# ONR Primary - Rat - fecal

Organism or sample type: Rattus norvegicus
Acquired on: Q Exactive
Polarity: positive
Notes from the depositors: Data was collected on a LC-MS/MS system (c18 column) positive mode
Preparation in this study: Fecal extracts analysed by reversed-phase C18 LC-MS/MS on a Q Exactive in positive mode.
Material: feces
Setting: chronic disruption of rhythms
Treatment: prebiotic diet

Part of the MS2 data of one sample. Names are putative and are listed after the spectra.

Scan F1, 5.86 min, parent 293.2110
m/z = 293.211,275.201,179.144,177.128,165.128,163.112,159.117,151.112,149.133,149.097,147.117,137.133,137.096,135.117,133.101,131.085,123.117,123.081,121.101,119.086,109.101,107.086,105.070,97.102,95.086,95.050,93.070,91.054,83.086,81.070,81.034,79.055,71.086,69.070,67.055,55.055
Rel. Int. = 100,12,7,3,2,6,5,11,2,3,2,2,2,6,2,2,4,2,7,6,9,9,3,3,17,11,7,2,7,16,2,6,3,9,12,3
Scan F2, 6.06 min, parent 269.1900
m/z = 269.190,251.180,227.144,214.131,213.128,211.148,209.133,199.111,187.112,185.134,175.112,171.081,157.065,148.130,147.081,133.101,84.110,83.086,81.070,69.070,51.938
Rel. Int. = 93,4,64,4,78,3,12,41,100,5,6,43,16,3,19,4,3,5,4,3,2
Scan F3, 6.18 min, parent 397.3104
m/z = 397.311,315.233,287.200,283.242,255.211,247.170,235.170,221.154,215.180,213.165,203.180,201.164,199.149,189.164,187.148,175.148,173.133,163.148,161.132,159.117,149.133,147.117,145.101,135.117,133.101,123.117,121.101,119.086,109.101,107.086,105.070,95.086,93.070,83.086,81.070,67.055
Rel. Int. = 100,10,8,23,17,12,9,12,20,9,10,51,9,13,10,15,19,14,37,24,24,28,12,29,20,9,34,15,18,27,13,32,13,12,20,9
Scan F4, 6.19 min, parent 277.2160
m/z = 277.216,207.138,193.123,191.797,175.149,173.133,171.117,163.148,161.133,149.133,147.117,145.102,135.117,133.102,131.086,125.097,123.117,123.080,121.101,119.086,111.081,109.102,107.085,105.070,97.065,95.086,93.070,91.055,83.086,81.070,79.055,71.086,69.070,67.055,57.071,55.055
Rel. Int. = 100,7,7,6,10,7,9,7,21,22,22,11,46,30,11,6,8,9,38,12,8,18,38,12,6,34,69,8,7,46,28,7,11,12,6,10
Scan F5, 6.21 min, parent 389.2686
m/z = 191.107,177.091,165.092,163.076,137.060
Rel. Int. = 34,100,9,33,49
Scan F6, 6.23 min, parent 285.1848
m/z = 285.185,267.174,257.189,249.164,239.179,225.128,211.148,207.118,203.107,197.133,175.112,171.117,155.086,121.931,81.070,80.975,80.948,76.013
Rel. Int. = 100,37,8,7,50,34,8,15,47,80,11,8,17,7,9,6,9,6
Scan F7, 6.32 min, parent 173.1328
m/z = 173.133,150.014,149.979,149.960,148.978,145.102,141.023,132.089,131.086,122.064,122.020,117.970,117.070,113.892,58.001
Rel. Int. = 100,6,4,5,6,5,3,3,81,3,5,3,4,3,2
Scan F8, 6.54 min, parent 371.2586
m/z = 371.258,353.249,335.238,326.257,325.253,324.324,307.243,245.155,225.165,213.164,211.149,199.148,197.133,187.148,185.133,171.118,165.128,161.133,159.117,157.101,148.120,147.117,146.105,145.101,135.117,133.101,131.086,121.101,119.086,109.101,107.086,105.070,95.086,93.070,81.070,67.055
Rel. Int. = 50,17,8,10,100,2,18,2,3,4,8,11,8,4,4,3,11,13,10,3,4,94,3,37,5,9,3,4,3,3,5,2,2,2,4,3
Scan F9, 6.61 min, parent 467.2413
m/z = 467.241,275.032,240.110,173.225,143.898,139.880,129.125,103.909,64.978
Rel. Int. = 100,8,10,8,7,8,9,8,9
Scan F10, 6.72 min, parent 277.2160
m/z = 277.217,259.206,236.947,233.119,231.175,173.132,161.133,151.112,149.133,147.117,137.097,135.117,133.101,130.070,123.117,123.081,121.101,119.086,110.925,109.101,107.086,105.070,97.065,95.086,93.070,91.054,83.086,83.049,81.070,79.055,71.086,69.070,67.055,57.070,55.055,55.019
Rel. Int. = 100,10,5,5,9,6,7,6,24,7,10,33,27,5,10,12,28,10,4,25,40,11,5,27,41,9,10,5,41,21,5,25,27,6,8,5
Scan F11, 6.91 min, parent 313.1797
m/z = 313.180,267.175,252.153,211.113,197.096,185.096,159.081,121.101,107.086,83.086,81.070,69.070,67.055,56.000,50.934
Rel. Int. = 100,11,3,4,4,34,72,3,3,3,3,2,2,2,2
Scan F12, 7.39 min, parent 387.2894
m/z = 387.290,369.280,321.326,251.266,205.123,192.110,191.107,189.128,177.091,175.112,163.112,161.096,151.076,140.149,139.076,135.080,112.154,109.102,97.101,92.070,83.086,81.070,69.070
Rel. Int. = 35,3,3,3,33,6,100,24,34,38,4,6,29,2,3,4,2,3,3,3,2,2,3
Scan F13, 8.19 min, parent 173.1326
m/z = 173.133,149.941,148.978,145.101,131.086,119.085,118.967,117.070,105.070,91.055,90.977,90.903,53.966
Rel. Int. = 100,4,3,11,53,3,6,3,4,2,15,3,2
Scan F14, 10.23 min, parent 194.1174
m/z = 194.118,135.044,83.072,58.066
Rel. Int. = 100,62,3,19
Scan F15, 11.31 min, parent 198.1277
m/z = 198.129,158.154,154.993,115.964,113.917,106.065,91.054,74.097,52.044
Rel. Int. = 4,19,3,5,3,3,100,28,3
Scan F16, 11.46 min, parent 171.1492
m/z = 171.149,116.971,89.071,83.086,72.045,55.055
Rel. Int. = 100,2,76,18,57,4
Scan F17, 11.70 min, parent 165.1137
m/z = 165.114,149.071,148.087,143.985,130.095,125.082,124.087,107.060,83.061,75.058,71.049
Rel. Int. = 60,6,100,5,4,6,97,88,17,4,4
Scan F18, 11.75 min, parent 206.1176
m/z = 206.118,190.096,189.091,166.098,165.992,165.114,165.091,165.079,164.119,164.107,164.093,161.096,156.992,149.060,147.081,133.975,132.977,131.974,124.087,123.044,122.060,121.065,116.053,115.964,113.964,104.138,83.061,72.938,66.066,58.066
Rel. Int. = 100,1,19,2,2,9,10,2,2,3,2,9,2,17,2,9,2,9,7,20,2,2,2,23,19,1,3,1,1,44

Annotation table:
F1 (293.2110): Composition C18H29O3+; not identified further. Likely class: Fatty Acyls. Confidence 1.00.
Fragment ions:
- 55.055 C4H7+
- 67.055 C5H7+
- 69.070 C5H9+
- 71.086 C5H11+
- 79.055 C6H7+
- 81.034 C5H5O+
- 81.070 C6H9+
- 83.086 C6H11+
- 91.054 C7H7+
- 93.070 C7H9+
- 95.050 C6H7O+ loss of C12H22O2
- 95.086 C7H11+ loss of C11H18O3
- 97.102 C7H13+ loss of C11H16O3
- 105.070 C8H9+ loss of C10H20O3
- 107.086 C8H11+ loss of C10H18O3
- 109.101 C8H13+ loss of C10H16O3
- 119.086 C9H11+ loss of C9H18O3
- 121.101 C9H13+ loss of C9H16O3
- 123.081 C8H11O+ loss of C10H18O2
- 123.117 C9H15+ loss of C9H14O3
- 131.085 C10H11+ loss of C8H18O3
- 133.101 C10H13+ loss of C8H16O3
- 135.117 C10H15+ loss of C8H14O3
- 137.096 C9H13O+ loss of C9H16O2
- 137.133 C10H17+ loss of C8H12O3
- 147.117 C11H15+ loss of C7H14O3
- 149.097 C10H13O+ loss of C8H16O2
- 149.133 C11H17+ loss of C7H12O3
- 151.112 C10H15O+ loss of C8H14O2
- 159.117 C12H15+ loss of C6H14O3
- 163.112 C11H15O+ loss of C7H14O2
- 165.128 C11H17O+ loss of C7H12O2
- 177.128 C12H17O+ loss of C6H12O2
- 179.144 C12H19O+ loss of C6H10O2
- 275.201 C18H27O2+ loss of H2O
- 293.211 C18H29O3+ (precursor)
F2 (269.1900): Composition C19H25O+; not identified further. Likely class: Prenol lipids.
Fragment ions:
- 83.086 C6H11+ loss of C13H14O
- 147.081 C10H11O+ loss of C9H14
- 157.065 C11H9O+ loss of C8H16
- 171.081 C12H11O+ loss of C7H14
- 175.112 C12H15O+ loss of C7H10
- 185.134 C14H17+ loss of C5H8O
- 187.112 C13H15O+ loss of C6H10
- 199.111 C14H15O+ loss of C5H10
- 209.133 C16H17+ loss of C3H8O
- 213.128 C15H17O+ loss of C4H8
- 227.144 C16H19O+ loss of C3H6
- 269.190 C19H25O+ (precursor)
F3 (397.3104): Composition C27H41O2+; not identified further. Likely class: Steroids and steroid derivatives.
Fragment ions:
- 67.055 C5H7+
- 81.070 C6H9+
- 83.086 C6H11+
- 93.070 C7H9+
- 95.086 C7H11+
- 105.070 C8H9+
- 107.086 C8H11+
- 109.101 C8H13+
- 119.086 C9H11+
- 121.101 C9H13+
- 123.117 C9H15+
- 133.101 C10H13+
- 135.117 C10H15+
- 145.101 C11H13+
- 147.117 C11H15+
- 149.133 C11H17+
- 159.117 C12H15+
- 161.132 C12H17+
- 163.148 C12H19+
- 173.133 C13H17+
- 175.148 C13H19+
- 187.148 C14H19+
- 189.164 C14H21+
- 199.149 C15H19+ loss of C12H22O2
- 201.164 C15H21+ loss of C12H20O2
- 203.180 C15H23+ loss of C12H18O2
- 213.165 C16H21+ loss of C11H20O2
- 215.180 C16H23+ loss of C11H18O2
- 221.154 C14H21O2+ loss of C13H20
- 235.170 C15H23O2+ loss of C12H18
- 247.170 C16H23O2+ loss of C11H18
- 255.211 C19H27+ loss of C8H14O2
- 283.242 C21H31+ loss of C6H10O2
- 287.200 C19H27O2+ loss of C8H14
- 315.233 C21H31O2+ loss of C6H10
- 397.311 C27H41O2+ (precursor)
F4 (277.2160): Composition C18H29O2+; not identified further. Confidence 1.00.
Fragment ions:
- 55.055 C4H7+
- 57.071 C4H9+
- 67.055 C5H7+
- 69.070 C5H9+
- 71.086 C5H11+
- 79.055 C6H7+ loss of C12H22O2
- 81.070 C6H9+ loss of C12H20O2
- 83.086 C6H11+ loss of C12H18O2
- 91.055 C7H7+ loss of C11H22O2
- 93.070 C7H9+ loss of C11H20O2
- 95.086 C7H11+ loss of C11H18O2
- 97.065 C6H9O+ loss of C12H20O
- 105.070 C8H9+ loss of C10H20O2
- 107.085 C8H11+ loss of C10H18O2
- 109.102 C8H13+ loss of C10H16O2
- 111.081 C7H11O+ loss of C11H18O
- 119.086 C9H11+ loss of C9H18O2
- 121.101 C9H13+ loss of C9H16O2
- 123.080 C8H11O+ loss of C10H18O
- 123.117 C9H15+ loss of C9H14O2
- 125.097 C8H13O+ loss of C10H16O
- 131.086 C10H11+ loss of C8H18O2
- 133.102 C10H13+ loss of C8H16O2
- 135.117 C10H15+ loss of C8H14O2
- 145.102 C11H13+ loss of C7H16O2
- 147.117 C11H15+ loss of C7H14O2
- 149.133 C11H17+ loss of C7H12O2
- 161.133 C12H17+ loss of C6H12O2
- 163.148 C12H19+ loss of C6H10O2
- 173.133 C13H17+ loss of C5H12O2
- 175.149 C13H19+ loss of C5H10O2
- 193.123 C12H17O2+ loss of C6H12
- 207.138 C13H19O2+ loss of C5H10
- 277.216 C18H29O2+ (precursor)
F5 (389.2686): Composition C24H37O4+; not identified further.
Fragment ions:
- 137.060 C8H9O2+
- 163.076 C10H11O2+
- 165.092 C10H13O2+
- 177.091 C11H13O2+
- 191.107 C12H15O2+ loss of C12H22O2
F6 (285.1848): Composition C19H25O2+; not identified further.
Fragment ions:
- 81.070 C6H9+
- 155.086 C12H11+ loss of C7H14O2
- 171.117 C13H15+ loss of C6H10O2
- 175.112 C12H15O+ loss of C7H10O
- 197.133 C15H17+ loss of C4H8O2
- 203.107 C13H15O2+ loss of C6H10
- 207.118 C16H15+ loss of C3H10O2
- 211.148 C16H19+ loss of C3H6O2
- 225.128 C16H17O+ loss of C3H8O
- 249.164 C19H21+ loss of 2 H2O
- 267.174 C19H23O+ loss of H2O
- 285.185 C19H25O2+ (precursor)
F7 (173.1328): Composition C13H17+; not identified further.
Fragment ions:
- 117.070 C9H9+ loss of C4H8
- 131.086 C10H11+ loss of C3H6
- 145.102 C11H13+ loss of C2H4
- 173.133 C13H17+ (precursor)
F8 (371.2586): Composition C24H35O3+; not identified further. Likely class: Steroids and steroid derivatives. Confidence 1.00.
Fragment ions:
- 81.070 C6H9+
- 107.086 C8H11+
- 133.101 C10H13+
- 135.117 C10H15+
- 145.101 C11H13+
- 147.117 C11H15+
- 159.117 C12H15+
- 161.133 C12H17+
- 165.128 C11H17O+
- 185.133 C14H17+ loss of C10H18O3
- 187.148 C14H19+ loss of C10H16O3
- 197.133 C15H17+ loss of C9H18O3
- 199.148 C15H19+ loss of C9H16O3
- 211.149 C16H19+ loss of C8H16O3
- 213.164 C16H21+ loss of C8H14O3
- 307.243 C23H31+ loss of CH2O2 + H2O
- 325.253 C23H33O+ loss of CH2O2
- 335.238 C24H31O+ loss of 2 H2O
- 353.249 C24H33O2+ loss of H2O
- 371.258 C24H35O3+ (precursor)
F9 (467.2413): Unassigned.
F10 (277.2160): Composition C18H29O2+; not identified further.
Fragment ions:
- 55.019 C3H3O+
- 55.055 C4H7+
- 57.070 C4H9+
- 67.055 C5H7+
- 69.070 C5H9+
- 71.086 C5H11+
- 79.055 C6H7+ loss of C12H22O2
- 81.070 C6H9+ loss of C12H20O2
- 83.049 C5H7O+ loss of C13H22O
- 83.086 C6H11+ loss of C12H18O2
- 91.054 C7H7+ loss of C11H22O2
- 93.070 C7H9+ loss of C11H20O2
- 95.086 C7H11+ loss of C11H18O2
- 97.065 C6H9O+ loss of C12H20O
- 105.070 C8H9+ loss of C10H20O2
- 107.086 C8H11+ loss of C10H18O2
- 109.101 C8H13+ loss of C10H16O2
- 119.086 C9H11+ loss of C9H18O2
- 121.101 C9H13+ loss of C9H16O2
- 123.081 C8H11O+ loss of C10H18O
- 123.117 C9H15+ loss of C9H14O2
- 133.101 C10H13+ loss of C8H16O2
- 135.117 C10H15+ loss of C8H14O2
- 137.097 C9H13O+ loss of C9H16O
- 147.117 C11H15+ loss of C7H14O2
- 149.133 C11H17+ loss of C7H12O2
- 151.112 C10H15O+ loss of C8H14O
- 161.133 C12H17+ loss of C6H12O2
- 231.175 C16H23O+ loss of C2H6O
- 259.206 C18H27O+ loss of H2O
- 277.217 C18H29O2+ (precursor)
F11 (313.1797): Composition C20H25O3+; not identified further. Likely class: Prenol lipids.
Fragment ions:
- 81.070 C6H9+
- 83.086 C6H11+
- 159.081 C11H11O+ loss of C9H14O2
- 185.096 C13H13O+ loss of C7H12O2
- 197.096 C14H13O+ loss of C6H12O2
- 211.113 C15H15O+ loss of C5H10O2
- 267.175 C19H23O+ loss of CH2O2
- 313.180 C20H25O3+ (precursor)
F12 (387.2894): Best ion formula, uncertain: C25H39O3+. Confidence 0.89.
Fragment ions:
- 151.076 C9H11O2+
- 161.096 C11H13O+
- 175.112 C12H15O+
- 177.091 C11H13O2+
- 189.128 C13H17O+ loss of C12H22O2
- 191.107 C12H15O2+ loss of C13H24O
- 205.123 C13H17O2+ loss of C12H22O
- 387.290 C25H39O3+ (precursor)
F13 (173.1326): Composition C13H17+; not identified further. Confidence 0.99.
Fragment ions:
- 91.055 C7H7+ loss of C6H10
- 105.070 C8H9+ loss of C5H8
- 117.070 C9H9+ loss of C4H8
- 119.085 C9H11+ loss of C4H6
- 131.086 C10H11+ loss of C3H6
- 145.101 C11H13+ loss of C2H4
- 173.133 C13H17+ (precursor)
Structure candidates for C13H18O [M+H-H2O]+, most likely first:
- 2-(5,6,7,8-tetrahydronaphthalen-2-yl)propan-2-ol, CC(C)(O)c1ccc2c(c1)CCCC2: 0.17
- 4-(4-propan-2-ylphenyl)but-3-en-2-ol, CC(O)C=Cc1ccc(C(C)C)cc1: 0.09
- 2-methyl-6-propan-2-yl-2,3-dihydro-1H-inden-1-ol, CC(C)c1ccc2c(c1)C(O)C(C)C2: 0.05
- 2-(5,6,7,8-tetrahydronaphthalen-1-yl)propan-2-ol, CC(C)(O)c1cccc2c1CCCC2: 0.04
- other: 0.65
F14 (194.1174): Ion C11H16NO2+, likely [M+H]+ of C11H15NO2; structure open.
Fragment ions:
- 58.066 C3H8N+ loss of C8H8O2
- 135.044 C8H7O2+ loss of C3H9N
- 194.118 C11H16NO2+ (precursor)
Structure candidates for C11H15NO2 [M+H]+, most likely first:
- 1,3-Benzodioxolylbutanamine, CCC(N)Cc1ccc2c(c1)OCO2: 0.12
- 3-[[ethyl(methyl)amino]methyl]benzoic acid, CCN(C)Cc1cccc(C(=O)O)c1: 0.07
- CNC(C)Cc1cccc(C(=O)O)c1 (in silico): 0.03
- other: 0.78
F15 (198.1277): Composition C14H16N+; not identified further. Likely class: Benzene and substituted derivatives. Confidence 1.00.
Fragment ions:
- 91.054 C7H7+ loss of C7H9N
- 198.129 C14H16N+ (precursor)
F16 (171.1492): Ion C9H19N2O+, likely [M+H]+ of C9H18N2O; structure open. Confidence 0.91.
Fragment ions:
- 55.055 C4H7+ loss of C5H12N2O
- 72.045 C3H6NO+ loss of C6H13N
- 83.086 C6H11+ loss of C3H8N2O
- 89.071 C3H9N2O+ loss of C6H10
- 171.149 C9H19N2O+ (precursor)
Structure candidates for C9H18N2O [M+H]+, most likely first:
- 3-Cyclohexyl-1,1-dimethylurea, CN(C)C(=O)NC1CCCCC1: 0.28
- other: 0.72
F17 (165.1137): Composition C8H13N4+; not identified further. Confidence 1.00.
Fragment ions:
- 83.061 C4H7N2+ loss of C4H6N2
- 107.060 C6H7N2+ loss of C2H6N2
- 124.087 C6H10N3+ loss of C2H3N
- 125.082 C5H9N4+ loss of C3H4
- 148.087 C8H10N3+ loss of NH3
- 165.114 C8H13N4+ (precursor)
F18 (206.1176): Composition C12H16NO2+; not identified further.
Fragment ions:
- 58.066 C3H8N+ loss of C9H8O2
- 121.065 C8H9O+ loss of C4H7NO
- 122.060 C7H8NO+ loss of C5H8O
- 123.044 C7H7O2+ loss of C5H9N
- 147.081 C10H11O+ loss of C2H5NO
- 149.060 C9H9O2+ loss of C3H7N
- 161.096 C11H13O+ loss of CH3NO
- 164.107 C10H14NO+ loss of C2H2O
- 165.091 C10H13O2+ loss of C2H3N
- 189.091 C12H13O2+ loss of NH3
- 206.118 C12H16NO2+ (precursor)
